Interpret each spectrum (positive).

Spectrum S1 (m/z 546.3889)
86.096 17 C5H12N+
104.106 100 C5H14NO+
105.110 12
116.105 6
135.116 6 C10H15+
146.981 5 C2H5NaO4P+
487.316 86 C24H49NaO6P+ loss of C3H9N
488.317 33
489.320 7
546.389 82 precursor
Assignment: C27H58NNaO6P+; most likely C27H58NO6P as [M+Na]+. No structure assigned. Likely class: Glycerophospholipids. Retention 309 s.
Structure candidates for C27H58NO6P [M+Na]+, most likely first: Edelfosine, CCCCCCCCCCCCCCCCCCOCC(COP(=O)([O-])OCC[N+](C)(C)C)OC 46%; none of these 54%

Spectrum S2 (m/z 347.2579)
55.018 8 C3H3O+
67.054 8 C5H7+
79.054 10 C6H7+
100.075 6
109.065 7 C7H9O+
133.064 8
133.100 8
135.080 100 C9H11O+
137.092 6
149.096 10 C10H13O+ loss of C12H22O2
Assignment: The ion is C22H35O3+. Retention 328 s.

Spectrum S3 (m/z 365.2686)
57.070 100 C4H9+
67.054 41 C5H7+
81.070 35 C6H9+
95.048 43 C6H7O+
109.066 50
121.064 33 C8H9O+
123.043 42
137.059 73 C8H9O2+
151.074 43 C9H11O2+
249.184 37 C16H25O2+ loss of C6H12O2
Assignment: The ion is C22H37O4+. Retention 319 s.
Structure candidates, most likely first: Unoprostone, CCCCCCCC(=O)CCC1C(O)CC(O)C1CC=CCCCC(=O)O as [M+H-H2O]+ 7%; 2-hydroxy-5-methoxy-3-pentadecyl[1,4]benzoquinone, CCCCCCCCCCCCCCCC1=C(O)C(=O)C=C(OC)C1=O as [M+H]+ 6%; 3-hexadecyl-2,5-dihydroxycyclohexa-2,5-diene-1,4-dione, CCCCCCCCCCCCCCCCC1=C(O)C(=O)C=C(O)C1=O as [M+H]+ 4%; none of these 83%

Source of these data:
Organism or sample type: Tunicata
Acquired on: 6545 Q-TOF LC/MS
Preparation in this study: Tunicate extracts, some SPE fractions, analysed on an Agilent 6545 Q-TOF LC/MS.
Material: tunicate
Method: Agilent 6545 Q-TOF LC/MS
Project: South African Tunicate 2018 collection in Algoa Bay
